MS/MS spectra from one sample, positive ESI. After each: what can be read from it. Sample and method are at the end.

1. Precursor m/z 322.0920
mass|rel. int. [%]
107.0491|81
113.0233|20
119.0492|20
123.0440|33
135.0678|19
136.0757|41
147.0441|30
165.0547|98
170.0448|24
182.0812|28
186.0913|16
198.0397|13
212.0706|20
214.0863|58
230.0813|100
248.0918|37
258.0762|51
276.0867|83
The ion is C15H16NO7+. Likely class: Carboxylic acids and derivatives. (p = 1.00). tR 183 s.
Peak assignments: 276.0867 = C14H14NO5+ (loss of CH2O2); 258.0762 = C14H12NO4+ (loss of CH2O2 + H2O); 248.0918 = C13H14NO4+ (loss of C2H2O3); 230.0813 = C13H12NO3+ (loss of C2H4O4); 214.0863 = C13H12NO2+ (loss of C2H4O5); 212.0706 = C13H10NO2+ (loss of C2H6O5); 198.0397 = C8H8NO5+ (loss of C7H8O2); 186.0913 = C12H12NO+ (loss of C3H4O6); 182.0812 = C9H12NO3+ (loss of C6H4O4); 170.0448 = C7H8NO4+ (loss of C8H8O3); 165.0547 = C9H9O3+ (loss of C6H7NO4); 147.0441 = C9H7O2+ (loss of C6H9NO5); 136.0757 = C8H10NO+ (loss of C7H6O6); 135.0678 = C8H9NO+•; 123.0440 = C7H7O2+ (loss of C8H9NO5); 119.0492 = C8H7O+; 113.0233 = C5H5O3+; 107.0491 = C7H7O+

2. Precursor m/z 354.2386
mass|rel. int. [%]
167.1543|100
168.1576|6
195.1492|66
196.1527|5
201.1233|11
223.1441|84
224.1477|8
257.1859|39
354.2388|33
C18H32N3O4+; most likely C18H31N3O4 as [M+H]+. No structure assigned. Likely class: Carboxylic acids and derivatives. (p = 0.92). tR 183 s.
Peak assignments: 354.2388 = C18H32N3O4+ precursor; 257.1859 = C13H25N2O3+ (loss of C5H7NO); 223.1441 = C12H19N2O2+ (loss of C6H13NO2); 201.1233 = C9H17N2O3+ (loss of C9H15NO); 195.1492 = C11H19N2O+ (loss of C7H13NO3); 167.1543 = C10H19N2+ (loss of C8H13NO4)

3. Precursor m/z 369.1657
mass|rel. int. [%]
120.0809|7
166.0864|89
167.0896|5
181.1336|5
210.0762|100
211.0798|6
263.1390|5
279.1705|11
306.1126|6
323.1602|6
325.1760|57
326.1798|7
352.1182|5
C17H25N2O7+; most likely C17H24N2O7 as [M+H]+. No structure assigned. Likely class: Carboxylic acids and derivatives. (p = 0.86). tR 187 s.
Peak assignments: 325.1760 = C16H25N2O5+ (loss of CO2); 323.1602 = C16H23N2O5+ (loss of CH2O2); 279.1705 = C15H23N2O3+ (loss of C2H2O4); 263.1390 = C14H19N2O3+ (loss of C3H6O4); 210.0762 = C10H12NO4+ (loss of C7H13NO3); 181.1336 = C10H17N2O+ (loss of C7H8O6); 166.0864 = C9H12NO2+

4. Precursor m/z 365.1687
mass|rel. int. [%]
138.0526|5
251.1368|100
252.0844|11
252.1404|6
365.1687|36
C16H26N2NaO6+; most likely C16H26N2O6 as [M+Na]+. No structure assigned. (p = 0.99). tR 187 s.
Peak assignments: 365.1687 = C16H26N2NaO6+ precursor; 252.0844 = C10H15NNaO5+ (loss of C6H11NO); 251.1368 = C11H20N2NaO3+ (loss of C5H6O3); 138.0526 = C5H9NNaO2+

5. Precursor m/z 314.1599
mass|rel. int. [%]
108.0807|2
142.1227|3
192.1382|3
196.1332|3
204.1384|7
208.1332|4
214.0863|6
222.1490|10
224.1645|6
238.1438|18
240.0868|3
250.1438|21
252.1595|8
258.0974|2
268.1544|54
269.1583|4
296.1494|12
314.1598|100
C15H24NO6+; most likely C15H23NO6 as [M+H]+. No structure assigned. (p = 0.83). tR 188 s.
Peak assignments: 314.1598 = C15H24NO6+ precursor; 296.1494 = C15H22NO5+ (loss of H2O); 268.1544 = C14H22NO4+ (loss of CH2O2); 258.0974 = C11H16NO6+ (loss of C4H8); 252.1595 = C14H22NO3+ (loss of CH2O3); 250.1438 = C14H20NO3+ (loss of CH2O2 + H2O); 240.0868 = C11H14NO5+ (loss of C4H10O); 238.1438 = C13H20NO3+ (loss of C2H4O3); 224.1645 = C13H22NO2+ (loss of C2H2O4); 222.1490 = C13H20NO2+ (loss of C2H4O4); 214.0863 = C13H12NO2+ (loss of C2H12O4); 208.1332 = C12H18NO2+ (loss of C3H6O4); 204.1384 = C13H18NO+ (loss of C2H6O5); 196.1332 = C11H18NO2+ (loss of C4H6O4); 192.1382 = C12H18NO+ (loss of C3H6O5); 142.1227 = C8H16NO+ (loss of C7H8O5); 108.0807 = C7H10N+

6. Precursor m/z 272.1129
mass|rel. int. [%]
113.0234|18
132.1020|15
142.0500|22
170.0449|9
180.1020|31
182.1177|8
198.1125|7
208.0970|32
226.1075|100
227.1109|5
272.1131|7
The ion is C12H18NO6+. Likely class: Carboxylic acids and derivatives. (p = 1.00). tR 193 s.
Peak assignments: 272.1131 = C12H18NO6+ precursor; 226.1075 = C11H16NO4+ (loss of CH2O2); 208.0970 = C11H14NO3+ (loss of CH2O2 + H2O); 198.1125 = C10H16NO3+ (loss of C2H2O3); 182.1177 = C10H16NO2+ (loss of C2H2O4); 180.1020 = C10H14NO2+ (loss of C2H4O4); 170.0449 = C7H8NO4+ (loss of C5H10O2); 142.0500 = C6H8NO3+ (loss of C6H10O3); 132.1020 = C6H14NO2+ (loss of C6H4O4); 113.0234 = C5H5O3+ (loss of C7H13NO3)

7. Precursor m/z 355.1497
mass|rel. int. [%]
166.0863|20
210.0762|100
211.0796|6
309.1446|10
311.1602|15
C16H23N2O7+; most likely C16H22N2O7 as [M+H]+. No structure assigned. (p = 0.93). tR 193 s.
Peak assignments: 311.1602 = C15H23N2O5+ (loss of CO2); 309.1446 = C15H21N2O5+ (loss of CH2O2); 210.0762 = C10H12NO4+ (loss of C6H11NO3); 166.0863 = C9H12NO2+ (loss of C7H11NO5)

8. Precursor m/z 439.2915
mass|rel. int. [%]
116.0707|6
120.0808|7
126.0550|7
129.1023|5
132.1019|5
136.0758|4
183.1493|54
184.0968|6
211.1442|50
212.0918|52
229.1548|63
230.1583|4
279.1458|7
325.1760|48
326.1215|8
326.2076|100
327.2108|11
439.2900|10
C22H39N4O5+; most likely C22H38N4O5 as [M+H]+. No structure assigned. (p = 0.94). tR 194 s.
Peak assignments: 439.2900 = C22H39N4O5+ precursor; 326.2076 = C16H28N3O4+ (loss of C6H11NO); 325.1760 = C16H25N2O5+ (loss of C6H14N2); 279.1458 = C13H19N4O3+ (loss of C9H20O2); 229.1548 = C11H21N2O3+; 212.0918 = C10H14NO4+; 211.1442 = C11H19N2O2+; 184.0968 = C9H14NO3+; 183.1493 = C10H19N2O+; 136.0758 = C8H10NO+; 132.1019 = C6H14NO2+; 126.0550 = C6H8NO2+; 116.0707 = C5H10NO2+
Candidates for C22H38N4O5 [M+H]+, with the chance of each: CC(C)CC(N)C(=O)N1CCCC1C(=O)N1CCCC1C(=O)NC(CC(C)C)C(=O)O, p=0.09; CCC(C)C(N)C(=O)N1CCCC1C(=O)N1CCCC1C(=O)NC(CC(C)C)C(=O)O (in silico), p=0.07; CCC(C)C(NC(=O)C1CCCN1C(=O)C1CCCN1C(=O)C(N)CC(C)C)C(=O)O (in silico), p=0.04; CCC(C)C(N)C(=O)N1CCCC1C(=O)N1CCCC1C(=O)NC(C(=O)O)C(C)CC (in silico), p=0.04; none of these, p=0.76

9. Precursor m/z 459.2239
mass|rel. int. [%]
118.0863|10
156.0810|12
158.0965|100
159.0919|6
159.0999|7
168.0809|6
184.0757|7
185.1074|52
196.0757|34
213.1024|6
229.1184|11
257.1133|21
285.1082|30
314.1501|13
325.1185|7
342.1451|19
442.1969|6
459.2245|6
C23H31N4O6+; most likely C23H30N4O6 as [M+H]+. No structure assigned. Likely class: Carboxylic acids and derivatives. (p = 1.00). tR 196 s.
Peak assignments: 459.2245 = C23H31N4O6+ precursor; 442.1969 = C23H28N3O6+ (loss of NH3); 342.1451 = C18H20N3O4+ (loss of C5H11NO2); 325.1185 = C18H17N2O4+ (loss of C5H14N2O2); 314.1501 = C17H20N3O3+ (loss of C6H11NO3); 285.1082 = C12H17N2O6+ (loss of C11H14N2); 257.1133 = C11H17N2O5+; 229.1184 = C10H17N2O4+; 213.1024 = C13H13N2O+; 196.0757 = C13H10NO+; 185.1074 = C12H13N2+; 184.0757 = C12H10NO+; 168.0809 = C12H10N+; 159.0919 = C10H11N2+; 158.0965 = C11H12N+; 156.0810 = C11H10N+; 118.0863 = C5H12NO2+

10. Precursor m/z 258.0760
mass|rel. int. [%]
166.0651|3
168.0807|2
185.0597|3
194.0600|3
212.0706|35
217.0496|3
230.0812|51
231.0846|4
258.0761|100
C14H12NO4+; most likely C14H11NO4 as [M+H]+. No structure assigned. (p = 1.00). tR 196 s.
Peak assignments: 258.0761 = C14H12NO4+ precursor; 230.0812 = C13H12NO3+ (loss of CO); 217.0496 = C12H9O4+ (loss of C2H3N); 212.0706 = C13H10NO2+ (loss of CH2O2); 194.0600 = C13H8NO+ (loss of CH2O2 + H2O); 185.0597 = C12H9O2+ (loss of C2H3NO2); 168.0807 = C12H10N+ (loss of C2H2O4); 166.0651 = C12H8N+ (loss of C2H4O4)

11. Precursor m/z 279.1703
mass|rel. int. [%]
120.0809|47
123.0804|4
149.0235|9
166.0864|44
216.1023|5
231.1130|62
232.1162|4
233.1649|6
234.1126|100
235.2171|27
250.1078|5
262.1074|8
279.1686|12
Tentative composition C15H23N2O3+. (p = 0.86). tR 196 s.
Peak assignments: 279.1686 = C15H23N2O3+ precursor; 234.1126 = C13H16NO3+ (loss of C2H7N); 233.1649 = C14H21N2O+ (loss of CH2O2); 231.1130 = C13H15N2O2+ (loss of C2H8O); 216.1023 = C13H14NO2+ (loss of C2H9NO); 166.0864 = C9H12NO2+ (loss of C6H11NO); 149.0235 = C8H5O3+ (loss of C7H18N2); 123.0804 = C8H11O+ (loss of C7H12N2O2)

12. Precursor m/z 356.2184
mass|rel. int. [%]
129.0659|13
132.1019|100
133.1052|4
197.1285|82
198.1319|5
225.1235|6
C17H30N3O5+; most likely C17H29N3O5 as [M+H]+. No structure assigned. (p = 0.91). tR 197 s.
Peak assignments: 225.1235 = C11H17N2O3+ (loss of C6H13NO2); 197.1285 = C10H17N2O2+ (loss of C7H13NO3); 132.1019 = C6H14NO2+; 129.0659 = C5H9N2O2+

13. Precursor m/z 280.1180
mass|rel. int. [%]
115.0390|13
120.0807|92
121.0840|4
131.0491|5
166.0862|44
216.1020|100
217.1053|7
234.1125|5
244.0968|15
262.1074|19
C14H18NO5+; most likely C14H17NO5 as [M+H]+. No structure assigned. Likely class: Carboxylic acids and derivatives. (p = 1.00). tR 199 s.
Peak assignments: 262.1074 = C14H16NO4+ (loss of H2O); 244.0968 = C14H14NO3+ (loss of 2 H2O); 234.1125 = C13H16NO3+ (loss of CH2O2); 216.1020 = C13H14NO2+ (loss of CH2O2 + H2O); 166.0862 = C9H12NO2+ (loss of C5H6O3); 131.0491 = C9H7O+ (loss of C5H11NO4); 115.0390 = C5H7O3+ (loss of C9H11NO2)
Candidates for C14H17NO5 [M+H]+, with the chance of each: 5-[[(1S)-1-carboxy-2-phenylethyl]amino]-5-oxopentanoic acid, O=C(O)CCCC(=O)NC(Cc1ccccc1)C(=O)O, p=0.14; CC(CC(=O)NC(Cc1ccccc1)C(=O)O)C(=O)O (in silico), p=0.04; CC(CC(=O)O)C(=O)NC(Cc1ccccc1)C(=O)O (in silico), p=0.04; none of these, p=0.78

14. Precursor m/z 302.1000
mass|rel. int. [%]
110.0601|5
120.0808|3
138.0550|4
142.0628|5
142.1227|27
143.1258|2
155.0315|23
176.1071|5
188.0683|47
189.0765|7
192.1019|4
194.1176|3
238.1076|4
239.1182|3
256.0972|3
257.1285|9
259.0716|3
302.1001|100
C14H17NNaO5+; most likely C14H17NO5 as [M+Na]+. No structure assigned. Likely class: Carboxylic acids and derivatives. (p = 0.90). tR 199 s.
Peak assignments: 302.1001 = C14H17NNaO5+ precursor; 238.1076 = C12H16NO4+ (loss of C2HNaO); 194.1176 = C11H16NO2+ (loss of C3HNaO3); 192.1019 = C11H14NO2+ (loss of C3H3NaO3); 189.0765 = C8H13O5+ (loss of C6H4NNa); 188.0683 = C9H11NNaO2+ (loss of C5H6O3); 176.1071 = C11H14NO+ (loss of C3H3NaO4); 155.0315 = C5H8NaO4+ (loss of C9H9NO); 142.0628 = C8H9NNa+ (loss of C6H8O5); 138.0550 = C7H8NO2+ (loss of C7H9NaO3); 110.0601 = C6H8NO+ (loss of C8H9NaO4)
Candidates for C14H17NO5 [M+Na]+, with the chance of each: 5-[[(1S)-1-carboxy-2-phenylethyl]amino]-5-oxopentanoic acid, O=C(O)CCCC(=O)NC(Cc1ccccc1)C(=O)O, p=0.17; none of these, p=0.83

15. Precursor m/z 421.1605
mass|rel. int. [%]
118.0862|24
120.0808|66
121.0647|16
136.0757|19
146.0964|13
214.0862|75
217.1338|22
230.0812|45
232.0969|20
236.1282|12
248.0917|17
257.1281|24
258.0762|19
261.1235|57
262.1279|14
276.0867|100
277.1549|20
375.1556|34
C20H25N2O8+; most likely C20H24N2O8 as [M+H]+. No structure assigned. (p = 0.81). tR 202 s.
Peak assignments: 375.1556 = C19H23N2O6+ (loss of CH2O2); 277.1549 = C15H21N2O3+ (loss of C5H4O5); 276.0867 = C14H14NO5+ (loss of C6H11NO3); 261.1235 = C14H17N2O3+ (loss of C6H8O5); 258.0762 = C14H12NO4+ (loss of C6H13NO4); 257.1281 = C15H17N2O2+ (loss of C5H8O6); 248.0917 = C13H14NO4+ (loss of C7H11NO4); 236.1282 = C13H18NO3+ (loss of C7H7NO5); 232.0969 = C13H14NO3+ (loss of C7H11NO5); 230.0812 = C13H12NO3+ (loss of C7H13NO5); 217.1338 = C13H17N2O+; 214.0862 = C13H12NO2+; 146.0964 = C10H12N+; 136.0757 = C8H10NO+; 121.0647 = C8H9O+; 118.0862 = C5H12NO2+

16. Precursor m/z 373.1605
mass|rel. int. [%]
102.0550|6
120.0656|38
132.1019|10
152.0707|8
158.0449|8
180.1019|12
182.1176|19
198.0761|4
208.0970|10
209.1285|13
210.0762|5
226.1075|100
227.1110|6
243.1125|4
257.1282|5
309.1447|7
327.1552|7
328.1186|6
C16H25N2O8+; most likely C16H24N2O8 as [M+H]+. No structure assigned. Likely class: Carboxylic acids and derivatives. (p = 0.91). tR 204 s.
Peak assignments: 327.1552 = C15H23N2O6+ (loss of CH2O2); 309.1447 = C15H21N2O5+ (loss of CH2O2 + H2O); 257.1282 = C15H17N2O2+ (loss of CH8O6); 243.1125 = C14H15N2O2+ (loss of C2H10O6); 226.1075 = C11H16NO4+ (loss of C5H9NO4); 210.0762 = C10H12NO4+ (loss of C6H13NO4); 209.1285 = C11H17N2O2+ (loss of C5H8O6); 208.0970 = C11H14NO3+ (loss of C5H11NO5); 198.0761 = C9H12NO4+ (loss of C7H13NO4); 182.1176 = C10H16NO2+ (loss of C6H9NO6); 180.1019 = C10H14NO2+ (loss of C6H11NO6); 158.0449 = C6H8NO4+; 152.0707 = C8H10NO2+; 132.1019 = C6H14NO2+; 102.0550 = C4H8NO2+

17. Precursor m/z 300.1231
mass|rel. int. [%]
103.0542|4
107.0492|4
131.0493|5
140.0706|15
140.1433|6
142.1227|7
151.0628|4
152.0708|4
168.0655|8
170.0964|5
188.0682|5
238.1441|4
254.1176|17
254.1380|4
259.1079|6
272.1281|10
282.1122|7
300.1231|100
C17H18NO4+; most likely C17H17NO4 as [M+H]+. No structure assigned. (p = 0.80). tR 205 s.
Peak assignments: 300.1231 = C17H18NO4+ precursor; 282.1122 = C17H16NO3+ (loss of H2O); 272.1281 = C16H18NO3+ (loss of CO); 254.1176 = C16H16NO2+ (loss of CH2O2); 170.0964 = C12H12N+ (loss of C5H6O4); 168.0655 = C8H10NO3+ (loss of C9H8O); 152.0708 = C8H10NO2+ (loss of C9H8O2); 151.0628 = C8H9NO2+•; 140.0706 = C7H10NO2+ (loss of C10H8O2); 131.0493 = C9H7O+ (loss of C8H11NO3); 107.0492 = C7H7O+ (loss of C10H11NO3); 103.0542 = C8H7+ (loss of C9H11NO4)
Candidates for C17H17NO4 [M+H]+, with the chance of each: CC1=C(C)C(=O)C(NC(Cc2ccccc2)C(=O)O)=CC1=O, p=0.07; O=C(O)C(Cc1ccccc1)N1C(=O)C2CC=CCC2C1=O, p=0.04; 3-(4-hydroxyphenyl)-2-[(2-phenylacetyl)amino]propanoic acid, O=C(Cc1ccccc1)NC(Cc1ccc(O)cc1)C(=O)O, p=0.04; none of these, p=0.85

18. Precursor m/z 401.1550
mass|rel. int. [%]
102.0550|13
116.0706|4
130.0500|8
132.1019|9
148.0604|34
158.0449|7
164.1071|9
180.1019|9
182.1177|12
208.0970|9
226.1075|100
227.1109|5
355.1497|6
C17H25N2O9+; most likely C17H24N2O9 as [M+H]+. No structure assigned. (p = 0.86). tR 205 s.
Peak assignments: 355.1497 = C16H23N2O7+ (loss of CH2O2); 226.1075 = C11H16NO4+ (loss of C6H9NO5); 208.0970 = C11H14NO3+ (loss of C6H11NO6); 182.1177 = C10H16NO2+; 180.1019 = C10H14NO2+; 164.1071 = C10H14NO+; 158.0449 = C6H8NO4+; 148.0604 = C5H10NO4+; 132.1019 = C6H14NO2+; 130.0500 = C5H8NO3+; 116.0706 = C5H10NO2+; 102.0550 = C4H8NO2+

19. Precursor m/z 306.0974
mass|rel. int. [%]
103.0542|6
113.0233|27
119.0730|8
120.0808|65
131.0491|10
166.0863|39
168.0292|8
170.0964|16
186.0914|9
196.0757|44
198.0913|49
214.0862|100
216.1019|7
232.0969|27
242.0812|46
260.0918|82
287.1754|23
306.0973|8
C15H16NO6+; most likely C15H15NO6 as [M+H]+. No structure assigned. (p = 0.92). tR 207 s.
Peak assignments: 306.0973 = C15H16NO6+ precursor; 260.0918 = C14H14NO4+ (loss of CH2O2); 242.0812 = C14H12NO3+ (loss of CH2O2 + H2O); 232.0969 = C13H14NO3+ (loss of C2H2O3); 216.1019 = C13H14NO2+ (loss of C2H2O4); 214.0862 = C13H12NO2+ (loss of C2H4O4); 198.0913 = C13H12NO+ (loss of C2H4O5); 196.0757 = C13H10NO+ (loss of C2H6O5); 186.0914 = C12H12NO+ (loss of C3H4O5); 170.0964 = C12H12N+ (loss of C3H4O6); 168.0292 = C7H6NO4+ (loss of C8H10O2); 166.0863 = C9H12NO2+ (loss of C6H4O4); 131.0491 = C9H7O+ (loss of C6H9NO5); 113.0233 = C5H5O3+ (loss of C10H11NO3); 103.0542 = C8H7+

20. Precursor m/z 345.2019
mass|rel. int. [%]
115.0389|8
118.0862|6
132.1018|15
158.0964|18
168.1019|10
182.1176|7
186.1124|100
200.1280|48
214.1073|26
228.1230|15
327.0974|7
C16H29N2O6+; most likely C16H28N2O6 as [M+H]+. No structure assigned. Likely class: Carboxylic acids and derivatives. (p = 0.99). tR 208 s.
Peak assignments: 228.1230 = C11H18NO4+ (loss of C5H11NO2); 214.1073 = C10H16NO4+ (loss of C6H13NO2); 200.1280 = C10H18NO3+ (loss of C6H11NO3); 186.1124 = C9H16NO3+ (loss of C7H13NO3); 182.1176 = C10H16NO2+ (loss of C6H13NO4); 168.1019 = C9H14NO2+ (loss of C7H15NO4); 158.0964 = C11H12N+ (loss of C5H17NO6); 132.1018 = C6H14NO2+; 118.0862 = C5H12NO2+; 115.0389 = C5H7O3+

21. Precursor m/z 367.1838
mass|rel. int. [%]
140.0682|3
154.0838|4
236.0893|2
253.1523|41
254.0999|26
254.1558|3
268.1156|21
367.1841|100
C16H28N2NaO6+; most likely C16H28N2O6 as [M+Na]+. No structure assigned. Likely class: Carboxylic acids and derivatives. (p = 1.00). tR 208 s.
Peak assignments: 367.1841 = C16H28N2NaO6+ precursor; 268.1156 = C11H19NNaO5+ (loss of C5H9NO); 254.0999 = C10H17NNaO5+ (loss of C6H11NO); 253.1523 = C11H22N2NaO3+ (loss of C5H6O3); 236.0893 = C10H15NNaO4+ (loss of C6H13NO2); 154.0838 = C6H13NNaO2+; 140.0682 = C5H11NNaO2+
Candidates for C16H28N2O6 [M+Na]+, with the chance of each: CC(C)CC(NC(=O)CCCC(=O)O)C(=O)NC(C(=O)O)C(C)C (in silico), p=0.07; CC(C)CC(NC(=O)C(NC(=O)CCCC(=O)O)C(C)C)C(=O)O (in silico), p=0.03; none of these, p=0.90

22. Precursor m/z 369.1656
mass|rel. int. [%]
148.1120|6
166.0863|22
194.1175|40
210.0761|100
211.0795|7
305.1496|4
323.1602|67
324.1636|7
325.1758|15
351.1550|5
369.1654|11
C17H25N2O7+; most likely C17H24N2O7 as [M+H]+. No structure assigned. Likely class: Carboxylic acids and derivatives. (p = 0.86). tR 209 s.
Peak assignments: 369.1654 = C17H25N2O7+ precursor; 351.1550 = C17H23N2O6+ (loss of H2O); 325.1758 = C16H25N2O5+ (loss of CO2); 323.1602 = C16H23N2O5+ (loss of CH2O2); 305.1496 = C16H21N2O4+ (loss of CH2O2 + H2O); 210.0761 = C10H12NO4+ (loss of C7H13NO3); 194.1175 = C11H16NO2+ (loss of C6H9NO5); 166.0863 = C9H12NO2+; 148.1120 = C10H14N+

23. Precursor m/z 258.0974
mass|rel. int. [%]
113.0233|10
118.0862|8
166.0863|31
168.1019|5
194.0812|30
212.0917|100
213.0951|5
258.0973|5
C11H16NO6+; most likely C11H15NO6 as [M+H]+. No structure assigned. Likely class: Carboxylic acids and derivatives. (p = 0.94). tR 210 s.
Peak assignments: 258.0973 = C11H16NO6+ precursor; 212.0917 = C10H14NO4+ (loss of CH2O2); 194.0812 = C10H12NO3+ (loss of CH2O2 + H2O); 168.1019 = C9H14NO2+ (loss of C2H2O4); 166.0863 = C9H12NO2+ (loss of C2H4O4); 118.0862 = C5H12NO2+ (loss of C6H4O4); 113.0233 = C5H5O3+ (loss of C6H11NO3)

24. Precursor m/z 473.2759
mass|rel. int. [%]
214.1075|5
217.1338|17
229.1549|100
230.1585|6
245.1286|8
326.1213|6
C25H37N4O5+; most likely C25H36N4O5 as [M+H]+. No structure assigned. (p = 0.99). tR 211 s.
Peak assignments: 245.1286 = C14H17N2O2+; 229.1549 = C11H21N2O3+; 217.1338 = C13H17N2O+; 214.1075 = C10H16NO4+
Candidates for C25H36N4O5 [M+H]+, with the chance of each: CCC(C)C(NC(=O)C1CCCN1C(=O)C(Cc1ccccc1)NC(=O)C1CCCN1)C(=O)O (in silico), p=0.19; CC(C)CC(NC(=O)C1CCCN1C(=O)C(Cc1ccccc1)NC(=O)C1CCCN1)C(=O)O (in silico), p=0.03; none of these, p=0.78

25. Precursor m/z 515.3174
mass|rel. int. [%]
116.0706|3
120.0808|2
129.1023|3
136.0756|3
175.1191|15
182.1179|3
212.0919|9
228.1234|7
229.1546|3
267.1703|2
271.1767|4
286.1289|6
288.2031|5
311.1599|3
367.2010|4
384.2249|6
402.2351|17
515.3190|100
C23H43N6O7+; most likely C23H42N6O7 as [M+H]+. No structure assigned. (p = 0.94). tR 212 s.
Peak assignments: 515.3190 = C23H43N6O7+ precursor; 402.2351 = C17H32N5O6+ (loss of C6H11NO); 384.2249 = C17H30N5O5+ (loss of C6H13NO2); 311.1599 = C15H23N2O5+; 288.2031 = C12H26N5O3+; 286.1289 = C13H20NO6+; 271.1767 = C12H23N4O3+; 267.1703 = C14H23N2O3+; 229.1546 = C11H21N2O3+; 228.1234 = C11H18NO4+; 212.0919 = C10H14NO4+; 182.1179 = C10H16NO2+; 175.1191 = C6H15N4O2+; 136.0756 = C8H10NO+; 116.0706 = C5H10NO2+

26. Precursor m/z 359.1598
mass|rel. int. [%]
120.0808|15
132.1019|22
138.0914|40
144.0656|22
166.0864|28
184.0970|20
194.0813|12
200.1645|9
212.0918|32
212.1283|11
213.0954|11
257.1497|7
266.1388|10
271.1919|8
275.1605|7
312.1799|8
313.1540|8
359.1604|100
The ion is C19H23N2O5+. (p = 0.91). tR 214 s.
Peak assignments: 359.1604 = C19H23N2O5+ precursor; 313.1540 = C18H21N2O3+ (loss of CH2O2); 266.1388 = C14H20NO4+ (loss of C5H3NO); 212.1283 = C11H18NO3+ (loss of C8H5NO2); 212.0918 = C10H14NO4+ (loss of C9H9NO); 194.0813 = C10H12NO3+ (loss of C9H11NO2); 184.0970 = C9H14NO3+ (loss of C10H9NO2); 166.0864 = C9H12NO2+ (loss of C10H11NO3); 144.0656 = C6H10NO3+; 138.0914 = C8H12NO+; 132.1019 = C6H14NO2+

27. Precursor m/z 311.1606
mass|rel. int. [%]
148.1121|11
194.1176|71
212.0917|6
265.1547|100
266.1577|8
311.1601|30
Tentative composition C15H23N2O5+. (p = 0.57). tR 216 s.
Peak assignments: 311.1601 = C15H23N2O5+ precursor; 265.1547 = C14H21N2O3+ (loss of CH2O2); 212.0917 = C10H14NO4+ (loss of C5H9NO); 194.1176 = C11H16NO2+ (loss of C4H7NO3); 148.1121 = C10H14N+ (loss of C5H9NO5)

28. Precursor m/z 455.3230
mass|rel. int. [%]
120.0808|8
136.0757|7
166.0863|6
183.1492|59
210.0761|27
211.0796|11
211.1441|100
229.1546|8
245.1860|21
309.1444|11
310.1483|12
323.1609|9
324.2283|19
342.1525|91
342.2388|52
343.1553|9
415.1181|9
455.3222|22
C23H43N4O5+; most likely C23H42N4O5 as [M+H]+. No structure assigned. (p = 0.97). tR 216 s.
Peak assignments: 455.3222 = C23H43N4O5+ precursor; 342.2388 = C17H32N3O4+ (loss of C6H11NO); 324.2283 = C17H30N3O3+ (loss of C6H13NO2); 245.1860 = C12H25N2O3+; 229.1546 = C11H21N2O3+; 211.1441 = C11H19N2O2+; 210.0761 = C10H12NO4+; 183.1492 = C10H19N2O+; 166.0863 = C9H12NO2+; 136.0757 = C8H10NO+

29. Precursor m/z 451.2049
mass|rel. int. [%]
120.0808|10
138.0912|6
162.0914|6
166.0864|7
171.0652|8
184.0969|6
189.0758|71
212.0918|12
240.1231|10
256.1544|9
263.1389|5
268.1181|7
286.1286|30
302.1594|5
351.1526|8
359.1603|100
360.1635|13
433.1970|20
C22H31N2O8+; most likely C22H30N2O8 as [M+H]+. No structure assigned. Likely class: Carboxylic acids and derivatives. (p = 0.98). tR 216 s.
Peak assignments: 433.1970 = C22H29N2O7+ (loss of H2O); 359.1603 = C19H23N2O5+ (loss of C3H8O3); 302.1594 = C14H24NO6+ (loss of C8H7NO2); 286.1286 = C13H20NO6+ (loss of C9H11NO2); 268.1181 = C13H18NO5+ (loss of C9H13NO3); 263.1389 = C14H19N2O3+ (loss of C8H12O5); 256.1544 = C13H22NO4+ (loss of C9H9NO4); 240.1231 = C12H18NO4+; 212.0918 = C10H14NO4+; 189.0758 = C8H13O5+; 184.0969 = C9H14NO3+; 171.0652 = C8H11O4+; 166.0864 = C9H12NO2+; 162.0914 = C10H12NO+; 138.0912 = C8H12NO+

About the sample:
Sample origin: Bacillus sp. YR335
Mass spectrometer: Q Exactive
Sample metadata: medium: R2A; strain: Bacillus sp. YR335; material: culture supernatant; extract: methanol-water (1:1); method: C18 reverse phase, positive mode, Q Exactive
Title: Populus trees 153 microbial isolates
